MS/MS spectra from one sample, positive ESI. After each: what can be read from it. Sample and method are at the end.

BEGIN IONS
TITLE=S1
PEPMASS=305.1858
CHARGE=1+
180.1024 100 C10H14NO2+
138.0909 26 C8H12NO+
245.1633 21 C15H21N2O+
120.0796 17 C8H10N+
181.1016 13 C14H13+
108.0796 9
245.1403 8
134.0926 7
124.0765 7 C7H10NO+
162.0887 7
217.1700 7 C14H21N2+
122.0941 6
166.0870 6 C9H12NO2+
232.1275 6
288.1550 6
200.1494 6
134.0609 6
174.0992 5
201.1447 5
93.0703 5 C7H9+
232.1523 5
136.1143 5
END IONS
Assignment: Composition C17H25N2O3+; not identified further. Estimated probability 0.98. tR 158 s.

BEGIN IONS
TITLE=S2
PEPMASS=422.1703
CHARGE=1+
263.0814 100 C16H11N2O2+
281.0923 34 C16H13N2O3+
264.0857 22
309.0882 17 C17H13N2O4+
291.0747 11 C17H11N2O3+
282.0947 5
235.0859 5 C15H11N2O+
206.0841 4
422.1706 4 C23H24N3O5+ precursor
310.0898 4
376.1635 3
263.0437 3
265.0888 3
207.0886 3
295.1380 2
302.1643 2
149.1351 2
263.1342 2
291.1550 2
404.1612 2
133.1034 2
243.2056 2
END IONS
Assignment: C23H24N3O5+; most likely C23H23N3O5 as [M+H]+. No structure assigned. Estimated probability 0.89. tR 333 s.
Candidates for C23H23N3O5 [M+H]+, with the chance of each: CC(C)CC(NC(=O)c1cc2c([nH]c3ccccc32)c(-c2ccc(CO)o2)n1)C(=O)O (in silico) 11%; CCC(C)C(NC(=O)c1cc2c([nH]c3ccccc32)c(-c2ccc(CO)o2)n1)C(=O)O (in silico) 8%; none of these 81%

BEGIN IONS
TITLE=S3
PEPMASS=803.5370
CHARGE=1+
413.2655 100 C24H38NaO4+
414.2707 27
473.1444 11
415.2752 6
475.1422 3
453.1776 3
107.0863 2
474.1493 2
189.1289 2
109.0314 2
180.0712 2
371.2260 1
687.2739 1
803.5444 1 C48H76NaO8+ precursor
411.1821 1
410.2628 1
435.2479 1
420.1213 1
449.1180 1
283.0638 1
352.1855 1
134.0802 1
END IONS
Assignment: Composition C48H76NaO8+; not identified further. Estimated probability 0.96. tR 337 s.

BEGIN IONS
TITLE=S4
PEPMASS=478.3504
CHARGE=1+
165.0910 100 C10H13O2+
399.2899 22 C26H39O3+
139.0500 20
149.0956 17 C10H13O+
205.1231 15 C13H17O2+
151.0762 13
191.1063 12 C12H15O2+
417.2910 11
149.1315 8 C11H17+
203.1062 8 C13H15O2+
189.1256 7
145.1026 7
475.3028 6
371.2893 6
173.0967 6 C12H13O+
449.2577 6
177.0954 6
273.2251 6
119.0856 6 C9H11+
189.0897 5 C12H13O2+
166.0891 5
93.0741 5
END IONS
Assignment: Composition C28H48NO5+; not identified further. Estimated probability 0.94. tR 348 s.

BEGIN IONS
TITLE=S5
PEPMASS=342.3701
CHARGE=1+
342.3730 100 C22H48NO+ precursor
186.2216 18 C12H28N+
202.2168 16 C12H28NO+
184.2059 4 C12H26N+
187.2288 1
185.2189 1
131.0858 1
110.0690 1
161.1337 1
83.0878 1
130.0763 1
184.1710 1
193.1036 1
241.2463 1
199.0755 1
127.0029 1
END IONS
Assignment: C22H48NO+; most likely C22H48NO as [M]+. No structure assigned. Estimated probability 0.93. tR 356 s.
Candidates for C22H48NO [M]+, with the chance of each: CCCCCCCCCC[N+](C)(C)CCCCCCCCCCO (in silico) 19%; decyl-(2-hydroxydecyl)-dimethylazanium, CCCCCCCCCC[N+](C)(C)CC(O)CCCCCCCC 6%; none of these 75%

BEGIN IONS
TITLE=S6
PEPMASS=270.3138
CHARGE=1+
270.3144 100 C18H40N+ precursor
158.1902 41 C10H24N+
156.1736 6 C10H22N+
213.9577 4
158.1645 4
79.0525 4
220.0812 3
170.9223 3
211.1070 3
END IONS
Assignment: Composition C18H40N+; not identified further. Estimated probability 0.97. tR 383 s.

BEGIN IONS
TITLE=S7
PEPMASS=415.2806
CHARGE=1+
415.2823 100 C24H40NaO4+ precursor
357.2784 35 C24H37O2+
201.1646 12 C15H21+
247.1695 10 C16H23O2+
135.1155 9
358.2825 9
161.1314 8 C12H17+
149.1327 8 C11H17+
147.1173 8 C11H15+
109.1015 7 C8H13+
221.1568 7
215.1773 6
107.0845 6 C8H11+
413.2368 5
189.1636 5 C14H21+
121.0990 5
229.1967 5
173.1293 4
203.1792 4 C15H23+
175.1484 4 C13H19+
133.1010 4 C10H13+
195.1355 4 C10H20NaO2+
END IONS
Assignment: Composition C24H40NaO4+; not identified further. Estimated probability 1.00. tR 407 s.

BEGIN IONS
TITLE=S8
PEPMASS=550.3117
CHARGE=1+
550.3141 100 C31H45NNaO6+ precursor
532.3011 27 C31H43NNaO5+
533.3065 8
493.3116 3
548.2679 3
133.1015 2 C10H13+
492.3067 2 C29H43NNaO4+
236.0916 2 C12H14NO4+
397.2742 1 C26H37O3+
107.0841 1
147.1150 1
494.3254 1
514.2889 1
349.2690 1 C20H38NaO3+
339.2729 1
505.2778 1
530.2570 1
522.2896 1
189.1556 1
213.1597 1
321.2605 1
504.2711 1
END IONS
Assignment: C31H45NNaO6+; most likely C31H45NO6 as [M+Na]+. No structure assigned. Estimated probability 0.93. tR 431 s.
Candidates for C31H45NO6 [M+Na]+, with the chance of each: CC(CCC(=O)Nc1ccc(O)c(C(=O)O)c1)C1CCC2C3C(O)CC4CC(O)CCC4(C)C3CCC12C 11%; CC(CCC(=O)Nc1ccc(O)c(C(=O)O)c1)C1CCC2C3CCC4CC(O)CCC4(C)C3CC(O)C12C (in silico) 11%; CC(CCC(=O)c1ccc(O)c(C(=O)O)c1N)C1CCC2C3C(O)CC4CC(O)CCC4(C)C3CCC12C 3%; none of these 75%

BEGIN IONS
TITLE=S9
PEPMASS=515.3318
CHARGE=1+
515.3357 100 C29H48NaO6+ precursor
497.3239 44 C29H46NaO5+
498.3287 18
513.3506 6
293.2091 4
479.3098 4
104.1065 4
499.3259 3
345.1624 3
146.9819 3
269.1338 3
327.1849 3
496.3535 3
381.2997 3 C23H41O4+
225.1357 3
337.1418 2
337.2698 2 C19H38NaO3+
455.1127 2
293.1733 2
339.2850 2 C19H40NaO3+
137.1363 2
125.0431 2
END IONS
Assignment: C29H48NaO6+; most likely C29H48O6 as [M+Na]+. No structure assigned. Estimated probability 0.90. tR 472 s.

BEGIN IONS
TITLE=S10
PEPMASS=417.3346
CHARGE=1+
137.0585 100 C8H9O2+
177.0915 96 C11H13O2+
163.0764 57
165.0932 37
191.1059 32 C12H15O2+
273.2239 20
147.1180 18
161.1308 18
119.0840 14
178.0933 13
415.2472 13
215.1822 13
149.1316 12 C11H17+
121.1019 12 C9H13+
149.0951 11 C10H13O+
138.0656 11
149.0553 10
203.1754 10
143.0853 10 C11H11+
255.2180 9
311.1855 9
95.0900 9
END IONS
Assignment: Composition C27H45O3+; not identified further. Estimated probability 0.99. tR 488 s.

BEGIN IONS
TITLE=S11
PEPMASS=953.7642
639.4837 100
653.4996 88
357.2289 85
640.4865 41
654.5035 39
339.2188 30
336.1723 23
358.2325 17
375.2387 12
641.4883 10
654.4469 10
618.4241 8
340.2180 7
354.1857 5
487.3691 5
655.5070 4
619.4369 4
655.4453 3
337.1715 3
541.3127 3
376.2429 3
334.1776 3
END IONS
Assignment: Not annotated. tR 538 s.

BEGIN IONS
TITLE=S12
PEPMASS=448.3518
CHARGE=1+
191.1067 100 C12H15O2+
164.0832 28 C10H12O2+•
192.1098 16
189.0908 14 C12H13O2+
152.0836 11 C9H12O2+•
151.0765 9
165.0887 8
203.1069 4 C13H15O2+
430.3431 3
190.0977 3
412.3354 2
173.0973 2
217.1216 2
176.0838 2
163.1104 2
135.0811 2
279.2635 1
111.0436 1
150.0687 1
193.1133 1
218.1273 1
205.1198 1
END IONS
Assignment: Formula only (level 4): C26H45N3O3, [M+H]+. tR 597 s.

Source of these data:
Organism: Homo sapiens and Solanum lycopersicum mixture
Mass spectrometer: maXis
Serum percent: 0
Material: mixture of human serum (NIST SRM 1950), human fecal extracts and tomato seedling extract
Extract: 70/30 methanol/water, SPE Oasis HLB
Study: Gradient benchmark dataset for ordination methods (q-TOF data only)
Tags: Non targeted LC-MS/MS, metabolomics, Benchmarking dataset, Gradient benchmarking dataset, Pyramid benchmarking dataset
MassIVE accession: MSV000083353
